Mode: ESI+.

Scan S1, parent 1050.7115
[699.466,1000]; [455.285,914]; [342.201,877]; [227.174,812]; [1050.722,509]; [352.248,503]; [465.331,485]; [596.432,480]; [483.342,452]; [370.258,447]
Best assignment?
Likely formula C54H95N7O13 ([M+H]+, ion C54H96N7O13+). (p = 0.98). Retention 7.9 min.

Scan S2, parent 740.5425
[551.500,1000]; [195.002,616]; [552.503,347]; [239.236,139] (C16H31O+); [313.277,97]; [553.502,96]; [566.536,96]; [565.526,86]; [299.253,69]; [573.478,63]
What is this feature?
Composition C38H79NO10P+; not identified further. Likely class: Glycerophospholipids. (p = 0.92). Retention 8.8 min.

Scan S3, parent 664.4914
[523.471,1000] (C33H63O4+); [524.471,279]; [95.090,134]; [268.260,125]; [137.133,69] (C10H17+); [299.254,62]; [622.030,57]; [109.103,56] (C8H13+); [269.266,56]; [525.478,53]
What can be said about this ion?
PE 30:0, C35H70NO8P, [M+H]+; phosphatidylethanolamine by its class-specific fragments. Retention 7.1 min.

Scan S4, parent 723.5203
[551.501,1000]; [552.506,327]; [313.274,163] (C19H37O3+); [239.239,131] (C16H31O+); [553.492,73]; [95.089,64]; [537.491,61] (C34H65O4+); [109.106,58]; [211.207,43] (C14H27O+); [123.118,40] (C9H15+)
Which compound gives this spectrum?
Likely formula C38H75O10P ([M+H]+, ion C38H76O10P+). Likely class: Glycerophospholipids. (p = 0.94). Retention 9.2 min.

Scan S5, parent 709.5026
[537.488,1000] (C34H65O4+); [538.492,325]; [299.255,163]; [109.105,142]; [313.273,135] (C19H37O3+); [239.237,91] (C16H31O+); [95.090,90]; [207.211,67] (C15H27+); [225.222,61] (C15H29O+); [221.226,57] (C16H29+)
Identity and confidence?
Likely formula C37H73O10P ([M+H]+, ion C37H74O10P+). (p = 0.95). Retention 9.0 min.

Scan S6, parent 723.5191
[551.502,1000] (C35H67O4+); [552.502,345]; [109.105,101]; [299.261,67] (C18H35O3+); [313.274,51] (C19H37O3+); [123.120,49]; [327.287,47]; [151.151,45]; [195.000,44]; [137.135,37]
What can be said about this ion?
Likely formula C38H75O10P ([M+H]+, ion C38H76O10P+). (p = 0.93). Retention 6.7 min.

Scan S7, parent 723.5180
[551.500,1000]; [552.507,350]; [239.236,209] (C16H31O+); [313.272,149] (C19H37O3+); [537.487,90] (C34H65O4+); [95.088,79]; [109.105,60]; [123.120,53]; [553.516,48]; [341.300,46]
Best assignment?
Likely formula C38H75O10P ([M+H]+, ion C38H76O10P+). Likely class: Glycerophospholipids. (p = 0.95). Retention 9.2 min.

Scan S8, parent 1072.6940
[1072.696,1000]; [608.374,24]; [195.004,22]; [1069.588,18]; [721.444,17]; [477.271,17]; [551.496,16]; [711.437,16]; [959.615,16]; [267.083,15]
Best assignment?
Likely formula C54H95N7O13 ([M+Na]+, ion C54H95N7NaO13+). Another ion of the same compound would help confirm this. (p = 0.90). Retention 7.9 min.

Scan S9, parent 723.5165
[551.503,1000] (C35H67O4+); [552.507,391]; [239.236,153] (C16H31O+); [313.272,135] (C19H37O3+); [553.506,78]; [137.136,48]; [95.089,41]; [109.104,40]; [285.240,31]; [111.121,25]
Annotation?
Likely formula C38H75O10P ([M+H]+, ion C38H76O10P+). Likely class: Glycerophospholipids. (p = 0.97). Retention 8.0 min.

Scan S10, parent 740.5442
[551.503,1000] (C35H67O4+); [195.005,643] (C5H8O6P+); [552.503,324] (C34H66NO4+); [239.241,191]; [553.508,105]; [313.271,98]; [565.525,91] (C36H69O4+); [211.206,65] (C14H27O+); [109.106,58]; [566.490,53] (C31H69NO5P+)
Identity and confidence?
Composition C38H79NO10P+; not identified further. Likely class: Glycerophospholipids. (p = 1.00). Retention 8.7 min.

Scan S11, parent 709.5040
[537.483,1000]; [538.492,314]; [707.168,225]; [239.233,159]; [299.256,107]; [551.504,101] (C35H67O4+); [539.488,83]; [95.090,79]; [109.103,66]; [123.120,58]
What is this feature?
Likely formula C37H73O10P ([M+H]+, ion C37H74O10P+). Likely class: Glycerophospholipids. (p = 0.94). Retention 8.6 min.

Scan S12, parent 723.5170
[551.505,1000] (C35H67O4+); [552.506,452]; [313.272,178] (C19H37O3+); [553.508,107]; [109.104,92]; [137.137,61]; [267.260,53]; [239.238,50] (C16H31O+); [95.092,49]; [299.260,47] (C18H35O3+)
Identity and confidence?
Likely formula C38H75O10P ([M+H]+, ion C38H76O10P+). Likely class: Glycerophospholipids. (p = 0.94). Retention 6.9 min.

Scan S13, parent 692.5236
[537.484,1000]; [551.503,934] (C35H67O4+); [552.500,408] (C34H66NO4+); [538.489,347]; [239.235,151]; [111.120,132]; [539.483,127]; [151.150,123] (C11H19+); [97.103,120] (C7H13+); [299.263,119]
Best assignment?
PE 32:0, C37H74NO8P, [M+H]+; phosphatidylethanolamine by its class-specific fragments. Retention 9.2 min.

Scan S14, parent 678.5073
[523.472,1000] (C33H63O4+); [524.474,352]; [537.487,153] (C34H65O4+); [225.224,114]; [109.103,94] (C8H13+); [111.123,90]; [95.088,84]; [525.469,77]; [285.237,63]; [239.232,52]
Annotation?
Composition C36H73NO8P+; not identified further. Likely class: Glycerophospholipids. (p = 0.98). Retention 8.0 min.

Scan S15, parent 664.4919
[523.470,1000] (C33H63O4+); [524.469,424] (C32H62NO4+); [622.032,171]; [123.121,169]; [95.094,99]; [109.104,84]; [207.205,60]; [268.262,58] (C17H34NO+); [225.221,50] (C15H29O+); [341.299,47]
What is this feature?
Lipid: PE 30:0 (C35H70NO8P, [M+H]+). Retention 6.9 min.

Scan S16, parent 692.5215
[537.484,1000]; [551.502,657] (C35H67O4+); [538.489,333]; [552.500,260] (C34H66NO4+); [123.120,212]; [151.149,194] (C11H19+); [95.091,167]; [109.103,164] (C8H13+); [137.133,129] (C10H17+); [523.466,108]
Annotation?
Fragments are those of a phosphatidylethanolamine. Mass fits PE 32:0, C37H74NO8P, as [M+H]+. Sum composition; the individual chains are not resolved. Retention 9.2 min.

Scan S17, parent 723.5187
[551.502,1000] (C35H67O4+); [552.506,352]; [239.237,158] (C16H31O+); [313.271,132]; [553.506,70]; [109.104,51]; [95.089,50]; [565.519,29]; [299.256,28]; [285.242,27]
Best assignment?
Likely formula C38H75O10P ([M+H]+, ion C38H76O10P+). Likely class: Glycerophospholipids. (p = 0.97). Retention 8.0 min.

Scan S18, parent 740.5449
[551.503,1000] (C35H67O4+); [195.003,556]; [552.504,436]; [567.326,174]; [239.241,157]; [623.395,126]; [553.514,102]; [566.514,87] (C35H68NO4+); [167.058,79]; [511.255,78]
Identity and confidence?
Fragments are those of a phosphatidylglycerol (or its isomer BMP). Mass fits PG 32:0, C38H75O10P, as [M+NH4]+. Retention 9.2 min.

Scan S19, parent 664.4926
[523.470,1000] (C33H63O4+); [524.475,283]; [109.106,135]; [268.259,118]; [622.027,108]; [225.221,77] (C15H29O+); [95.090,77]; [254.243,67]; [285.242,65] (C17H33O3+); [137.134,61] (C10H17+)
Best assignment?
phosphatidylethanolamine; PE 30:0; C35H70NO8P; [M+H]+. Retention 7.8 min.

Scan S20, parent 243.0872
[216.076,1000] (C11H10N3O2+ loss of HCN); [172.088,970] (C10H10N3+ loss of C2HNO2); [198.066,796] (C11H8N3O+ loss of CH3NO); [243.085,347]; [145.079,344]; [200.085,219]; [173.091,122]; [199.069,116]; [170.072,114] (C10H8N3+ loss of C2H3NO2); [217.077,111]
What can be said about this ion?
[M+H]+, C12H10N4O2, c1(C)cc2nc3c(O)nc(O)nc3nc2cc1C, lumichrome [level 2]. Belongs to Pteridines and derivatives. Retention 3.3 min.

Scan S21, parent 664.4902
[523.470,1000] (C33H63O4+); [524.474,563]; [509.449,197]; [622.032,197]; [268.258,183]; [109.103,158] (C8H13+); [254.247,149] (C16H32NO+); [97.108,126]; [299.255,83]; [207.207,80]
Best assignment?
Level 3: PE 30:0 | C35H70NO8P | [M+H]+. Retention 6.8 min.

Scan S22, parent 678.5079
[537.487,1000] (C34H65O4+); [523.472,319] (C33H63O4+); [538.489,298]; [524.474,98]; [539.499,91]; [268.262,90] (C17H34NO+); [109.105,77]; [299.257,55] (C18H35O3+); [95.089,52]; [123.119,50]
What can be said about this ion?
Level 3: PE 31:0 | C36H72NO8P | [M+H]+. Retention 8.2 min.

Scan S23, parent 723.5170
[551.501,1000]; [552.506,403]; [239.236,180] (C16H31O+); [313.269,142]; [553.507,97]; [109.104,90]; [95.090,57]; [314.274,51]; [537.483,41]; [240.241,35]
What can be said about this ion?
Likely formula C38H75O10P ([M+H]+, ion C38H76O10P+). Likely class: Glycerophospholipids. (p = 0.97). Retention 8.5 min.

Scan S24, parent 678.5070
[537.487,1000] (C34H65O4+); [538.490,312]; [523.468,305]; [109.104,113]; [268.263,98] (C17H34NO+); [539.497,79]; [111.120,76]; [123.119,74]; [524.472,70]; [95.089,69]
What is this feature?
PE 31:0, C36H72NO8P, [M+H]+; phosphatidylethanolamine by its class-specific fragments. Retention 8.2 min.

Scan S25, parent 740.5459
[551.500,1000]; [195.004,566]; [552.506,340]; [109.104,136]; [123.119,107]; [553.502,103]; [239.236,94] (C16H31O+); [285.241,86] (C17H33O3+); [565.521,56] (C36H69O4+); [176.991,50]
Identity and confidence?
phosphatidylglycerol (or its isomer BMP); PG 32:0; C38H75O10P; [M+NH4]+. Retention 8.6 min.

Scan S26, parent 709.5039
[537.486,1000]; [538.487,319]; [539.479,116]; [551.503,87] (C35H67O4+); [109.104,73]; [221.227,72] (C16H29+); [225.218,72]; [313.267,65]; [239.241,64]; [327.289,61] (C20H39O3+)
Annotation?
Likely formula C37H73O10P ([M+H]+, ion C37H74O10P+). Likely class: Glycerophospholipids. (p = 0.93). Retention 8.3 min.

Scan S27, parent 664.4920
[523.471,1000] (C33H63O4+); [524.474,364]; [622.026,167]; [109.102,93] (C8H13+); [95.090,91]; [254.248,89] (C16H32NO+); [123.119,74]; [525.468,71]; [239.236,64] (C16H31O+); [285.241,64] (C17H33O3+)
Which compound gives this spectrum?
[M+H]+ of PE 30:0, C35H70NO8P (rule-based lipid annotation). Retention 7.7 min.

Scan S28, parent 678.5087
[537.485,1000] (C34H65O4+); [538.486,302]; [239.236,114] (C16H31O+); [268.264,74] (C17H34NO+); [539.492,67]; [313.272,67]; [123.117,58] (C9H15+); [299.256,57] (C18H35O3+); [137.138,53]; [523.460,44]
Which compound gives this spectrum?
PE 31:0, C36H72NO8P, [M+H]+; phosphatidylethanolamine by its class-specific fragments. Retention 8.7 min.

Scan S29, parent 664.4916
[523.468,1000]; [524.471,313]; [622.031,146]; [299.260,89] (C18H35O3+); [95.087,86]; [111.121,76]; [240.244,74]; [313.271,70]; [109.107,70]; [225.215,63]
Identity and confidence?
Fragments are those of a phosphatidylethanolamine. Mass fits PE 30:0, C35H70NO8P, as [M+H]+. Retention 7.1 min.

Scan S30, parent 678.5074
[537.485,1000]; [538.488,438]; [239.235,100]; [268.264,92] (C17H34NO+); [523.475,84] (C33H63O4+); [539.487,76]; [95.092,66]; [97.104,58]; [109.104,57]; [299.253,53]
Which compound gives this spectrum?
Lipid: PE 31:0 (C36H72NO8P, [M+H]+). Retention 8.8 min.

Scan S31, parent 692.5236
[537.489,1000] (C34H65O4+); [551.504,605] (C35H67O4+); [538.490,374]; [109.106,271]; [239.234,160]; [268.261,156]; [552.504,125]; [151.153,115]; [221.227,108] (C16H29+); [235.254,94]
Which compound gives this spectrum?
Fragments are those of a phosphatidylethanolamine. Mass fits PE 32:0, C37H74NO8P, as [M+H]+. Sum composition; the individual chains are not resolved. Retention 9.1 min.

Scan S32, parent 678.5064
[523.470,1000]; [524.473,326]; [537.486,114] (C34H65O4+); [525.481,91]; [109.104,74]; [299.258,72] (C18H35O3+); [123.122,55]; [313.264,47]; [111.120,43]; [95.086,40] (C7H11+)
Identity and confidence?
Composition C36H73NO8P+; not identified further. Likely class: Glycerophospholipids. (p = 0.98). Retention 7.8 min.

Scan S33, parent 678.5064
[523.469,1000]; [524.476,387]; [537.492,124] (C34H65O4+); [239.234,106]; [525.479,84]; [95.093,71]; [123.119,55]; [225.221,53] (C15H29O+); [313.276,52] (C19H37O3+); [538.476,50]
Identity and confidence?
Composition C36H73NO8P+; not identified further. Likely class: Glycerophospholipids. (p = 0.98). Retention 8.0 min.

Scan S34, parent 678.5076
[523.471,1000] (C33H63O4+); [524.474,313]; [137.133,109] (C10H17+); [123.118,89] (C9H15+); [537.486,86] (C34H65O4+); [109.104,80]; [207.209,72]; [111.120,70]; [321.236,56]; [299.258,56] (C18H35O3+)
What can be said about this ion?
Composition C36H73NO8P+; not identified further. Likely class: Glycerophospholipids. (p = 0.98). Retention 7.8 min.

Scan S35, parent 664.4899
[523.468,1000]; [524.481,244]; [523.414,106] (C28H60O6P+); [109.104,91]; [211.209,80]; [225.217,67]; [525.469,66]; [207.205,59]; [622.029,48]; [285.237,45]
What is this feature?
Lipid: PE 30:0 (C35H70NO8P, [M+H]+). Retention 7.8 min.

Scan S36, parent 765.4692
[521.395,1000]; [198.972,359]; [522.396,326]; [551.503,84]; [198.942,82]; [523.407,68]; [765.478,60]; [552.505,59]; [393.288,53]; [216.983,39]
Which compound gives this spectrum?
Not annotated. Retention 8.4 min.

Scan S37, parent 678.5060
[523.468,1000]; [537.486,938] (C34H65O4+); [524.471,375]; [538.488,321]; [268.262,129] (C17H34NO+); [95.090,109]; [151.148,96] (C11H19+); [137.134,87] (C10H17+); [225.222,74] (C15H29O+); [525.493,65] (C33H65O4+)
What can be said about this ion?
Lipid: PE 31:0 (C36H72NO8P, [M+H]+). Sum composition; the individual chains are not resolved. Retention 8.1 min.

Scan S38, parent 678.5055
[523.471,1000] (C33H63O4+); [524.473,389]; [537.484,274]; [137.135,184]; [109.104,149]; [95.090,113]; [525.474,96]; [538.489,89]; [239.233,83]; [539.490,63]
Which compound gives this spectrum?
Composition C36H73NO8P+; not identified further. Likely class: Glycerophospholipids. (p = 0.98). Retention 8.1 min.

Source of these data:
Organism or sample type: Bacillus subtilis
MS platform: maXis
Strain: EA-CB0015
Genotype: morphotype S
Title: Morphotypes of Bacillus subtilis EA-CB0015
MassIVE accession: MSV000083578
